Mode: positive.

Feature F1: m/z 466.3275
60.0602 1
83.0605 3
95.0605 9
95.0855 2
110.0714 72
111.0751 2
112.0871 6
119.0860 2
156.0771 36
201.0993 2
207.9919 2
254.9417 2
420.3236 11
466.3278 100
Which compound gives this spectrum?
Ion formula C25H44N3O5+; adduct and structure open. (p = 0.99). Retention 4.5 min.
Fragment ions: 466.3278 precursor | 420.3236 C24H42N3O3+ loss of CH2O2 | 156.0771 C6H10N3O2+ | 112.0871 C5H10N3+ | 110.0714 C5H8N3+ | 95.0605 C5H7N2+

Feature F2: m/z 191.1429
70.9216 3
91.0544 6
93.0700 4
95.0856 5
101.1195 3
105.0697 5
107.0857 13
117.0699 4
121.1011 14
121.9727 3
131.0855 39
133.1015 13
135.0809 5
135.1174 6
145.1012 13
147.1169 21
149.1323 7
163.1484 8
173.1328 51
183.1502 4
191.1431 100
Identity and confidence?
Ion formula C13H19O+; adduct and structure open. (p = 1.00). Retention 4.6 min.
Fragment ions: 191.1431 precursor | 173.1328 C13H17+ loss of H2O | 163.1484 C12H19+ loss of CO | 149.1323 C11H17+ loss of C2H2O | 147.1169 C11H15+ loss of C2H4O | 145.1012 C11H13+ loss of C2H6O | 135.1174 C10H15+ loss of C3H4O | 135.0809 C9H11O+ loss of C4H8 | 133.1015 C10H13+ loss of C3H6O | 131.0855 C10H11+ loss of C3H8O | 121.1011 C9H13+ loss of C4H6O | 117.0699 C9H9+ loss of C4H10O | 107.0857 C8H11+ loss of C5H8O | 105.0697 C8H9+ loss of C5H10O | 95.0856 C7H11+ loss of C6H8O | 93.0700 C7H9+ loss of C6H10O | 91.0544 C7H7+

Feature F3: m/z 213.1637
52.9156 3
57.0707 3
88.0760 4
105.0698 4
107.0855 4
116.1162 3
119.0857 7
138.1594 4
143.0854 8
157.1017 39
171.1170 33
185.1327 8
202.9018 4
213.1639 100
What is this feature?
Ion formula C16H21+; adduct and structure open. (p = 1.00). Retention 4.8 min.
Fragment ions: 213.1639 precursor | 185.1327 C14H17+ loss of C2H4 | 171.1170 C13H15+ loss of C3H6 | 157.1017 C12H13+ loss of C4H8 | 143.0854 C11H11+ loss of C5H10 | 119.0857 C9H11+ loss of C7H10 | 107.0855 C8H11+ | 105.0698 C8H9+ | 57.0707 C4H9+
Chance of each structure for C16H22O [M+H-H2O]+: 0.13 1,4a-dimethyl-2,3,4,9,10,10a-hexahydrophenanthren-1-ol, CC1(O)CCCC2(C)c3ccccc3CCC12 | 0.07 1,1,4a-trimethyl-3,4,9,9a-tetrahydro-2H-fluoren-9-ol, CC1(C)CCCC2(C)c3ccccc3C(O)C12 | 0.05 2,4a-dimethyl-1,3,4,9,10,10a-hexahydrophenanthren-2-ol, CC1(O)CCC2(C)c3ccccc3CCC2C1 | 0.75 something else

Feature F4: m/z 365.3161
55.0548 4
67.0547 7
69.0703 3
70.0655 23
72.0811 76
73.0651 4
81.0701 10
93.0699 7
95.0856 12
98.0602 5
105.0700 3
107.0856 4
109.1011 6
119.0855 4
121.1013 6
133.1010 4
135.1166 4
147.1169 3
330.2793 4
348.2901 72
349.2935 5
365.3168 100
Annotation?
Ion formula C22H41N2O2+; adduct and structure open. (p = 0.99). Retention 4.6 min.
Fragment ions: 365.3168 precursor | 348.2901 C22H38NO2+ loss of NH3 | 330.2793 C22H36NO+ loss of H2O + NH3 | 147.1169 C11H15+ | 135.1166 C10H15+ | 133.1010 C10H13+ | 121.1013 C9H13+ | 119.0855 C9H11+ | 109.1011 C8H13+ | 107.0856 C8H11+ | 105.0700 C8H9+ | 98.0602 C5H8NO+ | 95.0856 C7H11+ | 93.0699 C7H9+ | 81.0701 C6H9+ | 73.0651 C4H9O+ | 72.0811 C4H10N+ | 70.0655 C4H8N+ | 69.0703 C5H9+ | 67.0547 C5H7+ | 55.0548 C4H7+

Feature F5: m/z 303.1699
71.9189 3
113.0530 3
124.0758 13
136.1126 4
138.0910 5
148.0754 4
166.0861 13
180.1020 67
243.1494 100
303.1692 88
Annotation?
C17H23N2O3+; most likely C17H22N2O3 as [M+H]+. No structure assigned. Likely class: Tetrapyrroles and derivatives. (p = 0.91). Retention 4.6 min.
Fragment ions: 303.1692 precursor | 243.1494 C15H19N2O+ loss of C2H4O2 | 180.1020 C10H14NO2+ | 166.0861 C9H12NO2+ | 138.0910 C8H12NO+ | 136.1126 C9H14N+ | 124.0758 C7H10NO+
Chance of each structure for C17H22N2O3 [M+H]+: 0.17 CCC1=C(C)C(=O)NC1=Cc1[nH]c(C)c(CCC(=O)O)c1C | 0.04 CCC1=C(C)C(=O)NC1=Cc1[nH]c(C)c(CC(=O)OC)c1C | 0.04 C=CC1=C(C)C(Cc2[nH]cc(CCC(=O)OC)c2C)NC1=O | 0.75 something else

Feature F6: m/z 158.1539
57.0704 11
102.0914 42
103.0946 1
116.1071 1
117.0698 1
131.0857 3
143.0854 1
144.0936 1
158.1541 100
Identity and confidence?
C9H20NO+; most likely C9H19NO as [M+H]+. No structure assigned. (p = 0.98). Retention 4.6 min.
Fragment ions: 158.1541 precursor | 102.0914 C5H12NO+ loss of C4H8 | 57.0704 C4H9+

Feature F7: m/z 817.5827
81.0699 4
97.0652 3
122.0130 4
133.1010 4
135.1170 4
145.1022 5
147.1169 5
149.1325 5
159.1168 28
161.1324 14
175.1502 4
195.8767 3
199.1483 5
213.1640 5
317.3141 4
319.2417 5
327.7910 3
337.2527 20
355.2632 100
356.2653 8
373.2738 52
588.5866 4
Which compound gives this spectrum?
Ion formula C48H81O10+; adduct and structure open. Likely class: Steroids and steroid derivatives. (p = 1.00). Retention 4.5 min.
Fragment ions: 373.2738 C24H37O3+ | 355.2632 C24H35O2+ | 337.2527 C24H33O+ | 319.2417 C24H31+ | 213.1640 C16H21+ | 199.1483 C15H19+ | 161.1324 C12H17+ | 159.1168 C12H15+ | 149.1325 C11H17+ | 147.1169 C11H15+ | 145.1022 C11H13+ | 135.1170 C10H15+ | 133.1010 C10H13+
Chance of each structure for C24H40O5 [2M+H]+: 0.30 Muricholic acid, CC(CCC(=O)O)C1CCC2C3C(O)C(O)C4CC(O)CCC4(C)C3CCC12C | 0.70 something else

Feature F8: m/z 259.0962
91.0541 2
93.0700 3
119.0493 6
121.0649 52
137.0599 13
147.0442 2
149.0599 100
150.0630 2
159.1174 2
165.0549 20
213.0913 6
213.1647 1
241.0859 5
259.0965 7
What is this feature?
Best structure, with high confidence: O-Desmethylangolensin, CC(C(=O)c1ccc(O)cc1O)c1ccc(O)cc1 (C15H14O4, [M+H]+). Likely class: Stilbenes. (p = 0.97). Retention 4.4 min.
Fragment ions: 259.0965 precursor | 241.0859 C15H13O3+ loss of H2O | 213.0913 C14H13O2+ loss of CH2O2 | 165.0549 C9H9O3+ loss of C6H6O | 149.0599 C9H9O2+ | 137.0599 C8H9O2+ | 121.0649 C8H9O+ | 119.0493 C8H7O+
Chance of each structure for C15H14O4 [M+H]+: 0.97 O-Desmethylangolensin, CC(C(=O)c1ccc(O)cc1O)c1ccc(O)cc1 | 0.03 something else

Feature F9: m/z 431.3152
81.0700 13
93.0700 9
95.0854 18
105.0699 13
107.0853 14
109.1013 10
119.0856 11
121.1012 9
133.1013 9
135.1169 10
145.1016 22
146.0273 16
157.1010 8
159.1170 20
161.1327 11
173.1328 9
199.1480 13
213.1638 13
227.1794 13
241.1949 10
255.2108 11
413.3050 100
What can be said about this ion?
Ion formula C27H43O4+; adduct and structure open. Likely class: Steroids and steroid derivatives. (p = 1.00). Retention 4.4 min.
Fragment ions: 413.3050 C27H41O3+ loss of H2O | 255.2108 C19H27+ | 241.1949 C18H25+ | 227.1794 C17H23+ | 213.1638 C16H21+ | 199.1480 C15H19+ | 173.1328 C13H17+ | 161.1327 C12H17+ | 159.1170 C12H15+ | 157.1010 C12H13+ | 145.1016 C11H13+ | 135.1169 C10H15+ | 133.1013 C10H13+ | 121.1012 C9H13+ | 119.0856 C9H11+ | 109.1013 C8H13+ | 107.0853 C8H11+ | 105.0699 C8H9+ | 95.0854 C7H11+ | 93.0700 C7H9+ | 81.0700 C6H9+

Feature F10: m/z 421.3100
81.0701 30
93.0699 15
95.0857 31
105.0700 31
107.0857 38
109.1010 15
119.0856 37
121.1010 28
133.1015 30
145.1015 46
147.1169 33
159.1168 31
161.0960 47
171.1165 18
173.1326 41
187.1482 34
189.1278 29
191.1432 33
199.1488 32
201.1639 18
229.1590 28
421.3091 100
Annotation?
Ion formula C29H41O2+; adduct and structure open. (p = 0.99). Retention 4.6 min.
Fragment ions: 421.3091 precursor | 229.1590 C16H21O+ | 201.1639 C15H21+ | 199.1488 C15H19+ | 191.1432 C13H19O+ | 189.1278 C13H17O+ | 187.1482 C14H19+ | 173.1326 C13H17+ | 171.1165 C13H15+ | 161.0960 C11H13O+ | 159.1168 C12H15+ | 147.1169 C11H15+ | 145.1015 C11H13+ | 133.1015 C10H13+ | 121.1010 C9H13+ | 119.0856 C9H11+ | 109.1010 C8H13+ | 107.0857 C8H11+ | 105.0700 C8H9+ | 95.0857 C7H11+ | 93.0699 C7H9+ | 81.0701 C6H9+

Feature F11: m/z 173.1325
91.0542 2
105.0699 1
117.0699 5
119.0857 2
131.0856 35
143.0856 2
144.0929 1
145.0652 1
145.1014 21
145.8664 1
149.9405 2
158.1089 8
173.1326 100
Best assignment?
Ion formula C13H17+; adduct and structure open. (p = 1.00). Retention 4.7 min.
Fragment ions: 173.1326 precursor | 158.1089 C12H14+• | 145.1014 C11H13+ loss of C2H4 | 143.0856 C11H11+ loss of C2H6 | 131.0856 C10H11+ loss of C3H6 | 119.0857 C9H11+ loss of C4H6 | 117.0699 C9H9+ loss of C4H8 | 105.0699 C8H9+ loss of C5H8 | 91.0542 C7H7+ loss of C6H10

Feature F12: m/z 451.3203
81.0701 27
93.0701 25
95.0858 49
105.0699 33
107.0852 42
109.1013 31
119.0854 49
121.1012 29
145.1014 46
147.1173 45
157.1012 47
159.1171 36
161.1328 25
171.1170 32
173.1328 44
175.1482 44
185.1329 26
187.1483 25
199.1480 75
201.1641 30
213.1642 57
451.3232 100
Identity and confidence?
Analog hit: 3-Hydroxy-11-ursen-28,13-olide | CC1CCC23CCC4(C)C5(C)CCC6C(C)(C)C(O)CCC6(C)C5C=CC4(OC2=O)C3C1C | [M+H]+ | delta -4.0313 | -H4. That gives C30H42O3 ([M+H]+). The scaffold is a hypothesis. Retention 4.5 min.
Fragment ions: 451.3232 precursor | 201.1641 C15H21+ | 199.1480 C15H19+ | 187.1483 C14H19+ | 185.1329 C14H17+ | 175.1482 C13H19+ | 173.1328 C13H17+ | 171.1170 C13H15+ | 161.1328 C12H17+ | 159.1171 C12H15+ | 157.1012 C12H13+ | 147.1173 C11H15+ | 145.1014 C11H13+ | 121.1012 C9H13+ | 119.0854 C9H11+ | 109.1013 C8H13+ | 107.0852 C8H11+ | 105.0699 C8H9+ | 95.0858 C7H11+ | 93.0701 C7H9+ | 81.0701 C6H9+

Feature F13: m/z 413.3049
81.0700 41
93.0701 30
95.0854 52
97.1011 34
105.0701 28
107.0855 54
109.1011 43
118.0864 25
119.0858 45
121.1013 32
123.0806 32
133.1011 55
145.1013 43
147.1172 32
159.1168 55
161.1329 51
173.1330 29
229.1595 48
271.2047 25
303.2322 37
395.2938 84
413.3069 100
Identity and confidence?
Ion formula C27H41O3+; adduct and structure open. (p = 0.99). Retention 4.8 min.
Fragment ions: 413.3069 precursor | 395.2938 C27H39O2+ loss of H2O | 303.2322 C20H31O2+ | 271.2047 C19H27O+ | 229.1595 C16H21O+ | 173.1330 C13H17+ | 161.1329 C12H17+ | 159.1168 C12H15+ | 147.1172 C11H15+ | 145.1013 C11H13+ | 133.1011 C10H13+ | 123.0806 C8H11O+ | 121.1013 C9H13+ | 119.0858 C9H11+ | 109.1011 C8H13+ | 107.0855 C8H11+ | 105.0701 C8H9+ | 97.1011 C7H13+ | 95.0854 C7H11+ | 93.0701 C7H9+ | 81.0700 C6H9+
Chance of each structure: 0.06 CC(CCCC(C)C1CCC2C3C(O)CC4=CC(=O)CCC4(C)C3CCC12C)C(=O)O as [M+H-H2O]+ | 0.04 Calcipotriol, C=C1C(=CC=C2CCCC3(C)C2CCC3C(C)C=CC(O)C2CC2)CC(O)CC1O as [M+H]+ | 0.90 something else

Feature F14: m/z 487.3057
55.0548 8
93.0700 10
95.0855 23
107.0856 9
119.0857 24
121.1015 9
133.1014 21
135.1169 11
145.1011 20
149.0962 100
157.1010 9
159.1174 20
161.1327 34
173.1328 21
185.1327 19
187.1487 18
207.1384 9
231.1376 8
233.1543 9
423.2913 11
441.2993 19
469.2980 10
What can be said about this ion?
Ion formula C29H43O6+; adduct and structure open. (p = 1.00). Retention 4.5 min.
Fragment ions: 441.2993 C28H41O4+ loss of CH2O2 | 423.2913 C28H39O3+ loss of CH2O2 + H2O | 233.1543 C15H21O2+ | 231.1376 C15H19O2+ | 207.1384 C13H19O2+ | 187.1487 C14H19+ | 185.1327 C14H17+ | 173.1328 C13H17+ | 161.1327 C12H17+ | 159.1174 C12H15+ | 157.1010 C12H13+ | 149.0962 C10H13O+ | 145.1011 C11H13+ | 135.1169 C10H15+ | 133.1014 C10H13+ | 121.1015 C9H13+ | 119.0857 C9H11+ | 107.0856 C8H11+ | 95.0855 C7H11+ | 93.0700 C7H9+ | 55.0548 C4H7+

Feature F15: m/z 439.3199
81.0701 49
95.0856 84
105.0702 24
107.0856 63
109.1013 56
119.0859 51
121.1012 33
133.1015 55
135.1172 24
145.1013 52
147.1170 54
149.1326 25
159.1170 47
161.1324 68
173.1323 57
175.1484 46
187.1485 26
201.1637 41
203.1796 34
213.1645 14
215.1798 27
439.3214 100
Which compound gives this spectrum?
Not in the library, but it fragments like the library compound (CC(=CCCC(C)C1CCC2(C)C3=CCC4C(C)(C)C(=O)CCC4(C)C3CCC12C)C(=O)O) offset by -16.0313 = -CH4. So [M+H]+ of C29H42O3. The link is tentative. Retention 4.7 min.
Fragment ions: 439.3214 precursor | 215.1798 C16H23+ | 203.1796 C15H23+ | 201.1637 C15H21+ | 187.1485 C14H19+ | 175.1484 C13H19+ | 173.1323 C13H17+ | 161.1324 C12H17+ | 159.1170 C12H15+ | 149.1326 C11H17+ | 147.1170 C11H15+ | 145.1013 C11H13+ | 135.1172 C10H15+ | 133.1015 C10H13+ | 121.1012 C9H13+ | 119.0859 C9H11+ | 109.1013 C8H13+ | 107.0856 C8H11+ | 105.0702 C8H9+ | 95.0856 C7H11+ | 81.0701 C6H9+

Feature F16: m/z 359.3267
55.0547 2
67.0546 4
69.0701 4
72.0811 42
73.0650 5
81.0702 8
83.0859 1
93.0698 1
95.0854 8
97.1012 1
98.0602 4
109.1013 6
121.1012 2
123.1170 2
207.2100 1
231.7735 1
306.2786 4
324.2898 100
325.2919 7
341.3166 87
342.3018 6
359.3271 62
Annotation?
C20H43N2O3+; most likely C20H42N2O3 as [M+H]+. No structure assigned. (p = 0.87). Retention 4.7 min.
Fragment ions: 359.3271 precursor | 342.3018 C20H40NO3+ loss of NH3 | 341.3166 C20H41N2O2+ loss of H2O | 324.2898 C20H38NO2+ loss of H2O + NH3 | 306.2786 C20H36NO+ loss of 2 H2O + NH3 | 109.1013 C8H13+ | 95.0854 C7H11+ | 81.0702 C6H9+ | 73.0650 C4H9O+ | 72.0811 C4H10N+
Chance of each structure for C20H42N2O3 [M+H]+: 0.08 NCCCCNC(=O)CCCCCCCCC(O)CCCCCCO (in silico) | 0.07 NCCCCNC(=O)CCCCCCCC(O)CCCCCCCO (in silico) | 0.85 something else

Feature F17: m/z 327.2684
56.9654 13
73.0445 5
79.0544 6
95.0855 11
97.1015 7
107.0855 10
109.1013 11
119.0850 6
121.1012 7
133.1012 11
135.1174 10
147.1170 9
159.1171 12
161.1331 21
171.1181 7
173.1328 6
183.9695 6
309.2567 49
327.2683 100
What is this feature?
Ion formula C23H35O+; adduct and structure open. (p = 0.95). Retention 4.7 min.
Fragment ions: 327.2683 precursor | 309.2567 C23H33+ loss of H2O | 173.1328 C13H17+ | 161.1331 C12H17+ | 159.1171 C12H15+ | 147.1170 C11H15+ | 135.1174 C10H15+ | 133.1012 C10H13+ | 121.1012 C9H13+ | 119.0850 C9H11+ | 109.1013 C8H13+ | 107.0855 C8H11+ | 97.1015 C7H13+ | 95.0855 C7H11+ | 79.0544 C6H7+
Chance of each structure for C23H34O [M+H]+: 0.36 C#CC(C)C1CCC2C3CC=C4CC(O)CCC4(C)C3CCC12C | 0.06 CC(=O)C1=C(C)CC2C3CC=C4CC(C)CCC4(C)C3CCC12C | 0.06 C#CC1CCC2(C)C(CCC3C2CCC2(C)C(C(C)=O)CCC32)C1 | 0.04 C=C1C=CCC23CCC4C(CCC5CC(O)CCC54C)C2CCC13 | 0.04 CC#CC1(C)CCC2C3CCC4CC(=O)CCC4(C)C3CCC21C | 0.44 something else

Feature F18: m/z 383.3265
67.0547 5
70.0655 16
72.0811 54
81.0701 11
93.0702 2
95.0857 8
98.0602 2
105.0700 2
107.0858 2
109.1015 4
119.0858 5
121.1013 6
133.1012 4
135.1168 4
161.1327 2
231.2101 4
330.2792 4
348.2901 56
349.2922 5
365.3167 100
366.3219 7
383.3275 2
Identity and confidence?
C22H43N2O3+; most likely C22H42N2O3 as [M+H]+. No structure assigned. (p = 0.98). Retention 4.6 min.
Fragment ions: 383.3275 precursor | 365.3167 C22H41N2O2+ loss of H2O | 348.2901 C22H38NO2+ loss of H2O + NH3 | 330.2792 C22H36NO+ loss of 2 H2O + NH3 | 135.1168 C10H15+ | 133.1012 C10H13+ | 121.1013 C9H13+ | 119.0858 C9H11+ | 109.1015 C8H13+ | 95.0857 C7H11+ | 81.0701 C6H9+ | 72.0811 C4H10N+ | 70.0655 C4H8N+ | 67.0547 C5H7+

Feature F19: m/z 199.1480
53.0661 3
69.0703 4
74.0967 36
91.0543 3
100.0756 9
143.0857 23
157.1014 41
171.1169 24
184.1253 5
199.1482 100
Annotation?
Ion formula C15H19+; adduct and structure open. (p = 1.00). Retention 4.8 min.
Fragment ions: 199.1482 precursor | 184.1253 C14H16+• | 171.1169 C13H15+ loss of C2H4 | 157.1014 C12H13+ loss of C3H6 | 143.0857 C11H11+ loss of C4H8 | 91.0543 C7H7+ | 69.0703 C5H9+

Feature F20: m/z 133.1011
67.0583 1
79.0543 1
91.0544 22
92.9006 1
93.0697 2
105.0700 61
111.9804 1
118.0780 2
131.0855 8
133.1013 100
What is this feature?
Ion formula C10H13+; adduct and structure open. (p = 1.00). Retention 4.8 min.
Fragment ions: 133.1013 precursor | 105.0700 C8H9+ loss of C2H4 | 91.0544 C7H7+ loss of C3H6

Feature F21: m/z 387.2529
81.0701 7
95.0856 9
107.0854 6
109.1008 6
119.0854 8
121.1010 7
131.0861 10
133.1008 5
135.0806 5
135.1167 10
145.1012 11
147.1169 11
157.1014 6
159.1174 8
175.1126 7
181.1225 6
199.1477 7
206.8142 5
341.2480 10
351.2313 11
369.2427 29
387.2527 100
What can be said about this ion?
Ion formula C24H35O4+; adduct and structure open. Likely class: Steroids and steroid derivatives. (p = 0.99). Retention 4.8 min.
Fragment ions: 387.2527 precursor | 369.2427 C24H33O3+ loss of H2O | 351.2313 C24H31O2+ loss of 2 H2O | 341.2480 C23H33O2+ loss of CH2O2 | 199.1477 C15H19+ | 181.1225 C11H17O2+ | 175.1126 C12H15O+ | 159.1174 C12H15+ | 157.1014 C12H13+ | 147.1169 C11H15+ | 145.1012 C11H13+ | 135.1167 C10H15+ | 135.0806 C9H11O+ | 133.1008 C10H13+ | 131.0861 C10H11+ | 121.1010 C9H13+ | 119.0854 C9H11+ | 109.1008 C8H13+ | 107.0854 C8H11+ | 95.0856 C7H11+ | 81.0701 C6H9+

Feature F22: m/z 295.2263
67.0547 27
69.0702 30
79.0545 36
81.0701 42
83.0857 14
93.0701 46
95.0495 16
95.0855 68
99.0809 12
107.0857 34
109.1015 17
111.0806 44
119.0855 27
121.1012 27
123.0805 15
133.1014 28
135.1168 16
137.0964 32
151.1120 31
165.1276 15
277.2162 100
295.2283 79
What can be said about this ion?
Ion formula C18H31O3+; adduct and structure open. (p = 1.00). Retention 4.4 min.
Fragment ions: 295.2283 precursor | 277.2162 C18H29O2+ loss of H2O | 165.1276 C11H17O+ | 151.1120 C10H15O+ | 137.0964 C9H13O+ | 135.1168 C10H15+ | 133.1014 C10H13+ | 123.0805 C8H11O+ | 121.1012 C9H13+ | 119.0855 C9H11+ | 111.0806 C7H11O+ | 109.1015 C8H13+ | 107.0857 C8H11+ | 99.0809 C6H11O+ | 95.0855 C7H11+ | 95.0495 C6H7O+ | 93.0701 C7H9+ | 83.0857 C6H11+ | 81.0701 C6H9+ | 79.0545 C6H7+ | 69.0702 C5H9+ | 67.0547 C5H7+

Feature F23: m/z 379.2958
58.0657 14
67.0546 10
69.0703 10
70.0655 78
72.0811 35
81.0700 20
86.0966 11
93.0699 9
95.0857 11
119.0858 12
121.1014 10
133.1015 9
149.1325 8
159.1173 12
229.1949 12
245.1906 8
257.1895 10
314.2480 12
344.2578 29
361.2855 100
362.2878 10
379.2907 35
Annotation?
Best ion formula, uncertain: C22H39N2O3+. (p = 0.89). Retention 4.7 min.
Fragment ions: 361.2855 C22H37N2O2+ loss of H2O | 344.2578 C22H34NO2+ loss of H2O + NH3 | 314.2480 C21H32NO+ loss of CH7NO2 | 245.1906 C17H25O+ | 229.1949 C17H25+ | 159.1173 C12H15+ | 149.1325 C11H17+ | 133.1015 C10H13+ | 121.1014 C9H13+ | 119.0858 C9H11+ | 95.0857 C7H11+ | 93.0699 C7H9+ | 86.0966 C5H12N+ | 81.0700 C6H9+ | 72.0811 C4H10N+ | 70.0655 C4H8N+ | 69.0703 C5H9+ | 67.0546 C5H7+ | 58.0657 C3H8N+

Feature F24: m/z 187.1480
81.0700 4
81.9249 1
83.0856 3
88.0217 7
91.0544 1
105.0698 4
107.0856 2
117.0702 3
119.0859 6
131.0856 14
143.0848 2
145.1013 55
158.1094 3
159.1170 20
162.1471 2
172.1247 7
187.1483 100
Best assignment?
Ion formula C14H19+; adduct and structure open. (p = 1.00). Retention 4.7 min.
Fragment ions: 187.1483 precursor | 172.1247 C13H16+• | 159.1170 C12H15+ loss of C2H4 | 145.1013 C11H13+ loss of C3H6 | 143.0848 C11H11+ loss of C3H8 | 131.0856 C10H11+ loss of C4H8 | 119.0859 C9H11+ loss of C5H8 | 117.0702 C9H9+ loss of C5H10 | 105.0698 C8H9+ loss of C6H10 | 83.0856 C6H11+ | 81.0700 C6H9+

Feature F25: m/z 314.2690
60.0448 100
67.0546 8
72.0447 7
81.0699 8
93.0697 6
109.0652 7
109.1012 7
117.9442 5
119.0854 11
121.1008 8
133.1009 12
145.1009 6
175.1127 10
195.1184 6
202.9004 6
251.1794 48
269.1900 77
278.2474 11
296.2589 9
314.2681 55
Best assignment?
Ion formula C18H36NO3+; adduct and structure open. (p = 1.00). Retention 4.6 min.
Fragment ions: 314.2681 precursor | 296.2589 C18H34NO2+ loss of H2O | 278.2474 C18H32NO+ loss of 2 H2O | 145.1009 C11H13+ | 133.1009 C10H13+ | 121.1008 C9H13+ | 119.0854 C9H11+ | 109.1012 C8H13+ | 109.0652 C7H9O+ | 93.0697 C7H9+ | 81.0699 C6H9+ | 72.0447 C3H6NO+ | 67.0546 C5H7+ | 60.0448 C2H6NO+
Chance of each structure for C18H35NO3 [M+H]+: 0.14 12-[5-hydroxy-6-(hydroxymethyl)piperidin-2-yl]dodecan-2-one, CC(=O)CCCCCCCCCCC1CCC(O)C(CO)N1 | 0.09 Prosopinine, CCC(=O)CCCCCCCCCC1CCC(O)C(CO)N1 | 0.04 12-[5-hydroxy-6-(hydroxymethyl)piperidin-2-yl]dodecan-6-one, CCCCCC(=O)CCCCCCC1CCC(O)C(CO)N1 | 0.73 something else

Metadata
Species: Mus musculus
Mass spectrometer: Q Exactive
Social defeat: SD
Strain: C57BL/6N
Treatment: vehicle (borate-buffered saline)
Time: day -1
Method: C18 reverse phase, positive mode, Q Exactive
Latitude and longitude as deposited: 40.10 N, 107.25 W
Setting: chronic disruption of rhythms
Material: feces
Dataset: ONR Primary - Stool
Tags: GNPS, stool, sleep, metabolomics
MassIVE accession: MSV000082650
